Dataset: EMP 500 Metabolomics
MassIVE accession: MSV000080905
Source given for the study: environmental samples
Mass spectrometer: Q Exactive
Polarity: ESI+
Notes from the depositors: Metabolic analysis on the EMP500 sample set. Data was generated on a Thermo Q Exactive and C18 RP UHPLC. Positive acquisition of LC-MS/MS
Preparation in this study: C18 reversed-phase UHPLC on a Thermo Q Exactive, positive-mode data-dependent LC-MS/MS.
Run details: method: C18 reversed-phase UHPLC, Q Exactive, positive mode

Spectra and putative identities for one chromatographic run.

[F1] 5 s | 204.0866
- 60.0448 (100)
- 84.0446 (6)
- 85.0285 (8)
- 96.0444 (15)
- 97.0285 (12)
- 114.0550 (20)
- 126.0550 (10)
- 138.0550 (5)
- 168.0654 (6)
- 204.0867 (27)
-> Peaks explained: 114.0550 C5H8NO2+, 97.0285 C5H5O2+, 96.0444 C5H6NO+, 60.0448 C2H6NO+. Level 3: related to the [M+H-H2O]+ ion of Kanosamine, NC(C(O)C=O)C(O)C(O)CO, with +C2H2O (+42.0106 Da). That gives C8H14NO5+. The formula is firmer than the structure.

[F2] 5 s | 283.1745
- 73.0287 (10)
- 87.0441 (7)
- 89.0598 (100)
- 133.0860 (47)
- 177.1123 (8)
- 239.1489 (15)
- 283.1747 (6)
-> Fragment formulas: 133.0860 C6H13O3+, 89.0598 C4H9O2+. C12H26O7, seen as [M+H]+. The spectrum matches Hexaethylene glycol, OCCOCCOCCOCCOCCOCCO (MSI level 2). Class: Organic oxygen compounds > Organooxygen compounds.

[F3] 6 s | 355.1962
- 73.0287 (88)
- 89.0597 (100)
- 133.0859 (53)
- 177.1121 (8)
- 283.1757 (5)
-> Fragments: 133.0859 C6H13O3+, 89.0597 C4H9O2+, 73.0287 C3H5O2+. C15H31O9+; most likely C15H30O9 as [M+H]+. No structure assigned. Likely class: Carboxylic acids and derivatives. (p = 0.98).
Structure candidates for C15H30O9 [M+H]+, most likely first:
  O=COCCOCCOCCOCCOCCOCCOCCO (in silico), p=0.22
  other, p=0.78

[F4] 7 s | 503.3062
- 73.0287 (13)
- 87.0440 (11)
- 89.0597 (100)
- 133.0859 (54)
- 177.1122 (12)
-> Peaks explained: 133.0859 C6H13O3+, 89.0597 C4H9O2+. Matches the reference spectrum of undecaethylene glycol. Formula C22H46O12, ion [M+H]+, structure OCCOCCOCCOCCOCCOCCOCCOCCOCCOCCOCCO. Class: Organic oxygen compounds / Organooxygen compounds.

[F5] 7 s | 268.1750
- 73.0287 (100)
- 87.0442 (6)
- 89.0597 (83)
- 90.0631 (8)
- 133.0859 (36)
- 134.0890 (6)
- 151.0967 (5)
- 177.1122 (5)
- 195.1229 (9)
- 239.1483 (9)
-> C11H26NO6+; most likely C11H22O6 as [M+NH4]+. No structure assigned. (p = 0.99).
Structure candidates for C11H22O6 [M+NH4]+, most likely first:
  CCOCCOCCOCCOCCOC=O (in silico), p=0.10
  3-[2-[2-[2-(2-hydroxyethoxy)ethoxy]ethoxy]ethoxy]propanal, O=CCCOCCOCCOCCOCCO, p=0.09
  2-[2-[2-[2-(oxiran-2-ylmethoxy)ethoxy]ethoxy]ethoxy]ethanol, OCCOCCOCCOCCOCC1CO1, p=0.04
  other, p=0.77

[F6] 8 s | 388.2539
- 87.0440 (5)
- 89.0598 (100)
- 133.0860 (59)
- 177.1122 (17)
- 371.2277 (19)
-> Best structure, with high confidence: Octaethylene glycol, OCCOCCOCCOCCOCCOCCOCCOCCO (C16H34O9, [M+NH4]+). Likely class: Organooxygen compounds. (p = 0.91).
Structure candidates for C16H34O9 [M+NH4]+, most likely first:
  Octaethylene glycol, OCCOCCOCCOCCOCCOCCOCCOCCO, p=0.91
  other, p=0.09

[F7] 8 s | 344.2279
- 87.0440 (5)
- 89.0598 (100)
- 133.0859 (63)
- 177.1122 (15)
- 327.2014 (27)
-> Fragment formulas: 133.0859 C6H13O3+, 89.0598 C4H9O2+. Best structure, with high confidence: heptaethylene glycol, OCCOCCOCCOCCOCCOCCOCCO (C14H30O8, [M+NH4]+). Likely class: Organooxygen compounds. (p = 0.96).
Structure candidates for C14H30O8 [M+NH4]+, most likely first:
  heptaethylene glycol, OCCOCCOCCOCCOCCOCCOCCO, p=0.96
  other, p=0.04

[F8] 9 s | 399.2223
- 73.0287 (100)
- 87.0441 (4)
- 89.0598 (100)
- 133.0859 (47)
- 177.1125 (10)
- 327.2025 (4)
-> Main product ions: 133.0859 C6H13O3+, 89.0598 C4H9O2+, 73.0287 C3H5O2+. C17H35O10+; most likely C17H34O10 as [M+H]+. No structure assigned. (p = 0.93).
Structure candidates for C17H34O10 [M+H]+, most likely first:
  O=COCCOCCOCCOCCOCCOCCOCCOCCO (in silico), p=0.17
  O=C(O)CCOCCOCCOCCOCCOCCOCCOCCO, p=0.15
  other, p=0.68

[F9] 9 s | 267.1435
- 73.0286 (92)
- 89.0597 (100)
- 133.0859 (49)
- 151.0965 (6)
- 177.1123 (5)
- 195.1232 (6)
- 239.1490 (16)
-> C11H23O7+; most likely C11H22O7 as [M+H]+. No structure assigned. Likely class: Carboxylic acids and derivatives. (p = 0.99).
Structure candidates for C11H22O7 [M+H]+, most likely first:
  O=COCCOCCOCCOCCOCCO (in silico), p=0.22
  other, p=0.78

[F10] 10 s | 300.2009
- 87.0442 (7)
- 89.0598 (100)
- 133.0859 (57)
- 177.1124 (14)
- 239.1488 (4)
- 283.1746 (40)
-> Main product ions: 283.1746 C12H27O7+, 133.0859 C6H13O3+, 89.0598 C4H9O2+. Best structure, with high confidence: Hexaethylene glycol, OCCOCCOCCOCCOCCOCCO (C12H26O7, [M+NH4]+). Likely class: Organooxygen compounds. (p = 0.95).
Structure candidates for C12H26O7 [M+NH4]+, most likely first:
  Hexaethylene glycol, OCCOCCOCCOCCOCCOCCO, p=0.95
  other, p=0.05

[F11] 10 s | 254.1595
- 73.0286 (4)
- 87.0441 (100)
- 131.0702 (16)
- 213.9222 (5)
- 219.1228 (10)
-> Main product ions: 219.1228 C10H19O5+, 131.0702 C6H11O3+, 87.0441 C4H7O2+, 73.0286 C3H5O2+. C10H24NO6+; most likely C10H20O6 as [M+NH4]+. No structure assigned. (p = 0.97).
Structure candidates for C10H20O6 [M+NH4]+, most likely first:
  O=CCOCCOCCOCCOCCO, p=0.07
  2-[2-[2-(2-hydroxyethoxy)ethoxy]ethoxy]ethyl acetate, CC(=O)OCCOCCOCCOCCO (in silico), p=0.03
  other, p=0.90

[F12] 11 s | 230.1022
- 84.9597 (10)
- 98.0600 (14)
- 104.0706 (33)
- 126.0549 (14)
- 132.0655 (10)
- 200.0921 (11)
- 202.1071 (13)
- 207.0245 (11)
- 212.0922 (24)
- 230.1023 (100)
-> Peaks explained: 212.0922 C10H14NO4+, 202.1071 C9H16NO4+, 200.0921 C9H14NO4+, 126.0549 C6H8NO2+, 104.0706 C4H10NO2+, 98.0600 C5H8NO+. Composition C10H16NO5+; not identified further. (p = 0.99)

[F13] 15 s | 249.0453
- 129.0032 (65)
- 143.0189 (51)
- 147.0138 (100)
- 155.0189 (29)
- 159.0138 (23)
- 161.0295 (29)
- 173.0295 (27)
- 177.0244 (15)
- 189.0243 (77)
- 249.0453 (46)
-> No confident match or formula.

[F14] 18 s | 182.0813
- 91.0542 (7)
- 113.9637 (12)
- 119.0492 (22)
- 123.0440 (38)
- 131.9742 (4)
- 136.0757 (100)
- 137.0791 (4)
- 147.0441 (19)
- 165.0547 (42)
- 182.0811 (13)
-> Neutral losses: H3N (ammonia) to 165.0547, CH2O2 (formic acid (or H2O + CO)) to 136.0757. Diagnostic: 136.0757 tyrosine immonium. [M+H]+ of Tyrosine (C9H11NO3); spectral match. NC(Cc1ccc(O)cc1)C(=O)O. Compound class: Organic acids and derivatives > Carboxylic acids and derivatives.

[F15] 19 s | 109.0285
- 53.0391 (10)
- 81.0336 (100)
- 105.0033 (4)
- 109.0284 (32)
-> Fragments: 81.0336 C5H5O+, 53.0391 C4H5+. Composition C6H5O2+; not identified further. (p = 1.00).
Structure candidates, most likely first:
  1,4-benzoquinone, O=C1C=CC(=O)C=C1 as [M+H]+, p=0.27
  5-Hydroxymethyl-2-furancarboxaldehyde, O=Cc1ccc(CO)o1 as [M+H-H2O]+, p=0.10
  1,2-Benzoquinone, O=C1C=CC=CC1=O as [M+H]+, p=0.06
  other, p=0.57

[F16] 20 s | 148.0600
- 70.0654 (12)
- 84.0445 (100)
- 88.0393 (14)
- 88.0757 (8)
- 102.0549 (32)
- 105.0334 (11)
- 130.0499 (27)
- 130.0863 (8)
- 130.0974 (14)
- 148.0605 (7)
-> Peaks explained: 130.0499 C5H8NO3+, 102.0549 C4H8NO2+, 84.0445 C4H6NO+. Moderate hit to glutamic acid, NC(CCC(=O)O)C(=O)O; C5H9NO4 as [M+H]+. The formula is firmer than the structure. Class: Organic acids and derivatives > Carboxylic acids and derivatives.

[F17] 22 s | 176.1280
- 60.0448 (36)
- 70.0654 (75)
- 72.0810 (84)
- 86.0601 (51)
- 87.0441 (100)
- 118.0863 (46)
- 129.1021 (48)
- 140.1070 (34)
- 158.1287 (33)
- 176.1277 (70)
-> Assigned ions: 87.0441 C4H7O2+, 72.0810 C4H10N+, 70.0654 C4H8N+. C8H18NO3+; most likely C8H17NO3 as [M+H]+. No structure assigned. (p = 0.93).
Structure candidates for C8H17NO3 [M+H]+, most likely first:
  2-(1-hydroxypropan-2-ylamino)-3-methylbutanoic acid, CC(CO)NC(C(=O)O)C(C)C, p=0.08
  2-(1-hydroxypropan-2-ylamino)pentanoic acid, CCCC(NC(C)CO)C(=O)O, p=0.04
  other, p=0.88

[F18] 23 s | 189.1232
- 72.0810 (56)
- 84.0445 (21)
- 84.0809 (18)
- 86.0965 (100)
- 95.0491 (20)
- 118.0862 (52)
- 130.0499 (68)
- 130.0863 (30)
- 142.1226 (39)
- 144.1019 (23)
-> C8H17N2O3+; most likely C8H16N2O3 as [M+H]+. No structure assigned. Likely class: Carboxylic acids and derivatives. (p = 0.93).
Structure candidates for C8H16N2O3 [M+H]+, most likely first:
  Ala-Val, CC(N)C(=O)NC(C(=O)O)C(C)C, p=0.14
  2-(3-aminopropanoylamino)-3-methylbutanoic acid, CC(C)C(NC(=O)CCN)C(=O)O, p=0.04
  other, p=0.82

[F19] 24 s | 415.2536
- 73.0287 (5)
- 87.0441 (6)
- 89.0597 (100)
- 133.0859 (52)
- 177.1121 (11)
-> Fragments: 177.1121 C8H17O4+, 133.0859 C6H13O3+, 89.0597 C4H9O2+, 87.0441 C4H7O2+. [M+H]+ of C18H38O10. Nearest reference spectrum Nonaethylene glycol, OCCOCCOCCOCCOCCOCCOCCOCCOCCO; the fit is partial, so an isomer is as likely. Compound class: Organic oxygen compounds > Organooxygen compounds.

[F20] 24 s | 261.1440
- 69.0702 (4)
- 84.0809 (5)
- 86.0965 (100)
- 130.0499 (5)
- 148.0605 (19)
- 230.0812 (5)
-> Diagnostic: 86.0965 leucine/isoleucine immonium. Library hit: Leu-Glu; C11H20N2O5; [M+H]+; CC(C)CC(N)C(=O)NC(CCC(=O)O)C(=O)O. No standard was run, so an isomer is possible. Belongs to Organic acids and derivatives > Carboxylic acids and derivatives.
